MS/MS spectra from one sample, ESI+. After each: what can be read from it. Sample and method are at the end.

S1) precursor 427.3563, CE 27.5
strong (>30%): 95.0859 [C7H11+] 427.3572 [C29H47O2+ (precursor)] 107.0857 [C8H11+] 121.1012 [C9H13+] 177.1636 [C13H21+] 109.1013 [C8H13+] 203.1792 [C15H23+] 119.0856 [C9H11+] 81.0704 [C6H9+] 93.0703 [C7H9+] 133.1010 [C10H13+] 105.0701 [C8H9+] 175.1479 [C13H19+] 135.1167 [C10H15+] 161.1321 [C12H17+] 149.1323 [C11H17+]
medium (5-30%): 205.1582 [C14H21O+] 163.1480 [C12H19+] 147.1165 [C11H15+] 145.1011 [C11H13+] 189.1634 [C14H21+] 67.0549 [C5H7+] 409.3459 [C29H45O+] 187.1476 [C14H19+] 69.0705 [C5H9+] 79.0548 [C6H7+] 191.1788 [C14H23+] 159.1166 [C12H15+] 91.0546 [C7H7+] 391.3342 223.1688 123.1169 [C9H15+] 173.1321 [C13H17+] 131.0853 [C10H11+] 313.2505 331.2627
Interpretation: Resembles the [M+H]+ spectrum of Allobetulin (CC1(C)CCC23CCC4(C)C(CCC5C6(C)CCC(O)C(C)(C)C6CCC54C)C2C1OC3, m/z 443.3884); the precursor differs by -CH4. 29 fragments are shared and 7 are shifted. So [M+H]+ of C29H46O2. The link is tentative.

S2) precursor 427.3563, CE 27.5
strong (>30%): 427.3585 [C29H47O2+ (precursor)] 95.0859 [C7H11+] 107.0858 [C8H11+] 119.0855 [C9H11+] 121.1012 [C9H13+] 81.0704 [C6H9+] 409.3464 [C29H45O+] 93.0702 [C7H9+] 133.1010 [C10H13+] 109.1014 [C8H13+] 105.0701 [C8H9+] 147.1167 [C11H15+] 161.1322 [C12H17+] 135.1168 [C10H15+] 145.1008 [C11H13+] 189.1634 [C14H21+] 187.1477 [C14H19+] 159.1168 [C12H15+] 175.1480 [C13H19+] 69.0705 [C5H9+]
medium (5-30%): 131.0854 [C10H11+] 149.1323 [C11H17+] 173.1324 [C13H17+] 67.0549 [C5H7+] 201.1632 [C15H21+] 163.1481 [C12H19+] 91.0546 [C7H7+] 203.1797 [C15H23+] 177.1639 [C13H21+] 205.1581 [C14H21O+] 79.0548 [C6H7+] 55.0550 [C4H7+] 123.1168 83.0860 191.1793 [C14H23+] 207.1744
Interpretation: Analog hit: Asiatic Acid | CC1CCC2(C(=O)O)CCC3(C)C(=CCC4C5(C)CC(O)C(O)C(C)(CO)C5CCC43C)C2C1C | [M+H-H2O]+ | delta -43.9898 | -CO2. (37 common, 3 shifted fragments) Ion formula C29H47O2+.

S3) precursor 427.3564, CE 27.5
strong (>30%): 427.3565 [C29H47O2+ (precursor)]
medium (5-30%): 205.1585 [C14H21O+] 95.0859 [C7H11+] 107.0858 [C8H11+] 189.1635 [C14H21+] 207.1742 [C14H23O+] 135.1167 [C10H15+] 121.1013 [C9H13+] 119.0857 [C9H11+] 81.0704 [C6H9+] 147.1166 [C11H15+] 409.3459 [C29H45O+] 93.0703 [C7H9+] 133.1012 [C10H13+] 187.1478 [C14H19+] 109.1014 [C8H13+] 105.0702 [C8H9+] 163.1480 [C12H19+] 149.1322 [C11H17+] 145.1011 [C11H13+] 69.0706 [C5H9+] 131.0855 159.1165 [C12H15+] 177.1633 [C13H21+] 331.2625 201.1637 [C15H21+] 67.0550 [C5H7+] 161.1322 [C12H17+] 191.1795 [C14H23+]
weak (<5%): 219.1743 [C15H23O+] 79.0546 [C6H7+] 175.1476 [C13H19+] 123.1167 [C9H15+] 215.1787 [C16H23+] 91.0547 [C7H7+] 55.0550 [C4H7+]
Interpretation: Level 3: related to the [M+H-2H2O]+ ion of Protopanaxadiol, CC(C)=CCCC(C)(O)C1CCC2(C)C1C(O)CC1C3(C)CCC(O)C(C)(C)C3CCC12C, with +O -CH2 (+1.9793 Da). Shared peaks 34, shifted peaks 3. That gives C29H47O2+. The formula is firmer than the structure.

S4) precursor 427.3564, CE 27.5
strong (>30%): 427.3565 [C29H47O2+ (precursor)]
medium (5-30%): 205.1585 [C14H21O+] 95.0859 [C7H11+] 207.1741 [C14H23O+] 189.1636 [C14H21+] 107.0857 [C8H11+] 135.1168 [C10H15+] 81.0704 [C6H9+] 119.0855 [C9H11+] 121.1013 [C9H13+] 147.1167 [C11H15+] 93.0703 [C7H9+] 187.1479 [C14H19+] 133.1010 [C10H13+] 109.1014 [C8H13+] 149.1324 [C11H17+] 163.1481 [C12H19+] 409.3464 [C29H45O+] 105.0701 [C8H9+] 145.1011 [C11H13+]
weak (<5%): 331.2625 159.1168 [C12H15+] 131.0856 [C10H11+] 161.1321 [C12H17+] 177.1637 [C13H21+] 201.1636 [C15H21+] 69.0706 [C5H9+] 67.0549 [C5H7+] 123.0807 [C8H11O+] 215.1790 [C16H23+] 175.1477 [C13H19+] 91.0545 [C7H7+] 123.1168 [C9H15+] 79.0548 [C6H7+] 191.1792 255.2099
Interpretation: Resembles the [M+H]+ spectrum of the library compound (CC(=CCCC(C)C1CCC2(C)C3=CCC4C(C)(C)C(=O)CCC4(C)C3CCC12C)C(=O)O, m/z 455.3520); the precursor differs by -CO. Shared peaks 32, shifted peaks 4. Formula C29H46O2, [M+H]+. The link is tentative.

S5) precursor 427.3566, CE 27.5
strong (>30%): 427.3568 [C29H47O2+ (precursor)] 205.1585 [C14H21O+]
medium (5-30%): 207.1741 [C14H23O+] 107.0858 [C8H11+] 95.0859 [C7H11+] 189.1635 [C14H21+] 135.1168 [C10H15+] 119.0856 [C9H11+] 121.1012 [C9H13+] 81.0704 [C6H9+] 147.1166 [C11H15+] 93.0703 [C7H9+] 187.1479 [C14H19+] 133.1010 [C10H13+] 109.1014 [C8H13+] 409.3466 [C29H45O+] 163.1480 [C12H19+] 149.1324 [C11H17+] 105.0701 [C8H9+] 177.1635 [C13H21+] 145.1011 [C11H13+] 159.1169 [C12H15+] 161.1324 [C12H17+] 131.0856 201.1634 [C15H21+] 331.2621 69.0706 [C5H9+] 67.0549 [C5H7+] 175.1479 [C13H19+]
weak (<5%): 123.1167 [C9H15+] 215.1795 [C16H23+] 83.0861 [C6H11+] 79.0547 [C6H7+] 55.0550 [C4H7+] 91.0546 [C7H7+] 219.1743 [C15H23O+]
Interpretation: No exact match. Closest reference: Protopanaxadiol, CC(C)=CCCC(C)(O)C1CCC2(C)C1C(O)CC1C3(C)CCC(O)C(C)(C)C3CCC12C ([M+H-2H2O]+ 425.3778), shifted by +1.9793 (+O -CH2). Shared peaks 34, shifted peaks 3. That gives C29H47O2+. The scaffold is a hypothesis.

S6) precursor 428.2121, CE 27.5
strong (>30%): 85.0290 [C4H5O2+] 145.0494 [C6H9O4+] 163.0600 [C6H11O5+]
medium (5-30%): 127.0390 [C6H7O3+] 69.0706 [C5H9+] 97.0288 [C5H5O2+] 69.0342 [C4H5O+] 117.0913 [C6H13O2+] 61.0292 [C2H5O2+] 109.0288 [C6H5O2+] 102.0375 325.1125 [C12H21O10+] 81.0340 [C5H5O+]
weak (<5%): 99.0443 [C5H7O2+] 99.0809 [C6H11O+] 73.0291 [C3H5O2+] 57.0343 [C3H5O+] 91.0395 [C3H7O3+] 71.0498 [C4H7O+] 121.0649 150.0771 266.1027 87.0445 55.0185 231.1224 93.0703 248.0916
Interpretation: Ion C17H34NO11+, likely [M+NH4]+ of C17H30O11; structure open. Class: Fatty Acyls. Confidence 0.97.
Chance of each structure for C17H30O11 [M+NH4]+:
CC(C)=CCOC1OC(COC2OC(CO)C(O)C(O)C2O)C(O)C(O)C1O 0.35
Lentztrehalose B, CC(C)=CCOC1C(CO)OC(OC2OC(CO)C(O)C(O)C2O)C(O)C1O 0.03
none of these 0.62

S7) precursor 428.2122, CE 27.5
strong (>30%): 217.1068 [C10H17O5+] 85.0289 [C4H5O2+] 111.0442 [C6H7O2+] 249.1329 [C11H21O6+] 167.0701 [C9H11O3+] 185.0806 [C9H13O4+] 199.0962 [C10H15O4+] 125.0598 [C7H9O2+] 143.0700 [C7H11O3+]
medium (5-30%): 83.0497 [C5H7O+] 119.0493 [C8H7O+] 97.0651 [C6H9O+] 149.0596 [C9H9O2+] 69.0342 [C4H5O+] 129.0546 [C6H9O3+] 323.0210 57.0342 [C3H5O+] 159.0650 [C7H11O4+] 97.0286 [C5H5O2+] 145.0492 [C6H9O4+] 127.0391 [C6H7O3+] 234.9897 121.0648 [C8H9O+] 67.0549 [C5H7+] 101.0604 [C5H9O2+] 351.0152 55.0185 [C3H3O+] 75.0446 [C3H7O2+] 61.0290 [C2H5O2+] 369.0263
weak (<5%): 109.0288 [C6H5O2+] 123.0440 [C7H7O2+] 158.9734 216.9796 136.0615 99.0442 [C5H7O2+]
Interpretation: Ion C17H34NO11+, likely [M+NH4]+ of C17H30O11; structure open. Class: Organooxygen compounds. Confidence 0.98.

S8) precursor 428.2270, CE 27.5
strong (>30%): 231.1377 [C15H19O2+] 213.1271 [C15H17O+]
medium (5-30%): 69.0342 [C4H5O+] 195.1166 [C15H15+] 147.0439 [C9H7O2+] 180.0932 [C14H12+•] 185.1323 [C14H17+] 175.0755 [C11H11O2+] 198.1039 [C14H14O+•] 85.0290 [C4H5O2+] 165.0698 [C13H9+] 119.0855 [C9H11+] 143.0856 [C11H11+] 145.1010 [C11H13+] 170.1089 91.0545 [C7H7+] 105.0701 [C8H9+] 165.0545 [C9H9O3+] 157.1012 [C12H13+] 171.0804 [C12H11O+] 171.1163 [C13H15+]
weak (<5%): 133.1009 [C10H13+] 93.0705 [C7H9+] 87.0445 [C4H7O2+] 79.0548 [C6H7+] 97.0288 119.0492 266.1824 127.0389 131.0855 156.0932 131.0492 172.0879 155.0853 81.0705 95.0860
Interpretation: Ion C21H34NO8+, likely [M+NH4]+ of C21H30O8; structure open. Confidence 0.98.

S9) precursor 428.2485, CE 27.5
strong (>30%): 85.0289 [C4H5O2+] 73.0291 [C3H5O2+] 145.0494 [C6H9O4+] 97.0288 [C5H5O2+] 69.0342 [C4H5O+] 133.0495 [C5H9O4+] 127.0390 [C6H7O3+]
medium (5-30%): 163.0600 [C6H11O5+] 115.0392 [C5H7O3+] 177.0543 [C10H9O3+] 57.0343 [C3H5O+] 61.0292 [C2H5O2+] 231.1379 [C15H19O2+] 147.0438 [C9H7O2+] 131.0491 [C9H7O+] 213.1272 [C15H17O+] 109.0286 [C6H5O2+] 259.0807 145.0294 [C9H5O2+] 81.0340 [C5H5O+] 241.0704 55.0185 [C3H3O+] 279.1798 [C13H27O6+] 99.0445 [C5H7O2+]
weak (<5%): 91.0395 [C3H7O3+] 223.0603 [C11H11O5+] 195.1168 [C15H15+] 225.0660 119.0492 150.0764 368.1241 149.0596 87.0445 410.1338 119.0859 239.0816
Interpretation: Ion C18H38NO10+, likely [M+NH4]+ of C18H34O10; structure open. Class: Fatty Acyls. Confidence 0.98.
Chance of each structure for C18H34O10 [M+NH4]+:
CCCCCCCOC1OC(COC2OCC(O)C(O)C2O)C(O)C(O)C1O (in silico) 0.20
none of these 0.80

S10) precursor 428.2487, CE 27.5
strong (>30%): 85.0290 [C4H5O2+] 145.0495 [C6H9O4+] 109.1015 [C8H13+] 97.0288 [C5H5O2+] 73.0291 [C3H5O2+] 289.1642 127.0390 [C6H7O3+]
medium (5-30%): 69.0342 [C4H5O+] 127.1118 [C8H15O+] 133.0495 [C5H9O4+] 147.0440 [C9H7O2+] 57.0707 [C4H9+] 163.0601 [C6H11O5+] 115.0391 [C5H7O3+] 81.0341 [C5H5O+] 57.0343 [C3H5O+] 109.0288 [C6H5O2+] 162.0547 [C9H8NO2+] 121.0286 [C7H5O2+] 61.0291 [C2H5O2+] 95.0860 [C7H11+] 67.0550 [C5H7+] 271.1532 55.0186 [C3H3O+] 99.0444 [C5H7O2+] 81.0704 [C6H9+] 83.0861 [C6H11+] 87.0446 [C4H7O2+] 93.0704 [C7H9+]
weak (<5%): 266.1821 119.0494 [C8H7O+] 147.1166 [C11H15+] 275.1489 91.0394 [C3H7O3+] 105.0701 [C8H9+] 107.0858 [C8H11+]
Interpretation: Ion C18H38NO10+, likely [M+NH4]+ of C18H34O10; structure open. Class: Fatty Acyls. Confidence 0.94.
Chance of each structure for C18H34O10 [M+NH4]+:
CCCCCCCOC1OC(COC2OCC(O)C(O)C2O)C(O)C(O)C1O (in silico) 0.20
none of these 0.80

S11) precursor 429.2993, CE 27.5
strong (>30%): 105.0701 [C8H9+] 145.1008 [C11H13+] 119.0856 [C9H11+] 161.1323 [C12H17+] 133.1011 [C10H13+] 159.1167 [C12H15+] 95.0859 [C7H11+] 81.0704 [C6H9+] 107.0858 [C8H11+] 411.2885 [C27H39O3+] 147.1167 [C11H15+] 131.0855 [C10H11+] 173.1324 [C13H17+] 93.0703 [C7H9+] 175.1480 [C13H19+] 85.0652 [C5H9O+] 429.2995 [C27H41O4+ (precursor)] 121.1011 [C9H13+] 393.2773 365.2830 [C26H37O+] 187.1480 [C14H19+] 157.1010 [C12H13+] 91.0546 [C7H7+] 149.1326 [C11H17+] 383.2940 [C26H39O2+] 109.1014 [C8H13+]
medium (5-30%): 79.0547 [C6H7+] 135.1165 [C10H15+] 143.0853 [C11H11+] 67.0549 [C5H7+] 171.1170 [C13H15+] 185.1328 [C14H17+] 69.0704 [C5H9+] 163.1478 [C12H19+] 117.0701 [C9H9+] 81.0341 [C5H5O+]
Interpretation: Composition C27H41O4+; not identified further. Confidence 1.00.

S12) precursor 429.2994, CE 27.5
strong (>30%): 105.0701 [C8H9+] 159.1168 [C12H15+] 161.1325 [C12H17+] 119.0857 [C9H11+] 133.1013 [C10H13+] 145.1010 [C11H13+] 95.0860 [C7H11+] 93.0704 [C7H9+] 81.0704 [C6H9+] 107.0857 [C8H11+] 147.1167 [C11H15+] 411.2899 [C27H39O3+] 131.0855 [C10H11+] 85.0654 [C5H9O+] 121.1013 [C9H13+] 157.1010 [C12H13+] 91.0546 [C7H7+] 173.1326 [C13H17+] 429.2993 [C27H41O4+ (precursor)] 79.0549 [C6H7+] 67.0549 [C5H7+] 143.0852 [C11H11+] 135.1166 [C10H15+] 187.1480 [C14H19+] 171.1170 [C13H15+] 185.1329 [C14H17+]
medium (5-30%): 149.1326 [C11H17+] 393.2791 [C27H37O2+] 69.0706 [C5H9+] 109.1015 [C8H13+] 365.2849 [C26H37O+] 175.1484 [C13H19+] 55.0550 [C4H7+] 383.2961 [C26H39O2+] 199.1471 83.0861 [C6H11+]
Interpretation: Composition C27H41O4+; not identified further. Class: Steroids and steroid derivatives. Confidence 0.99.
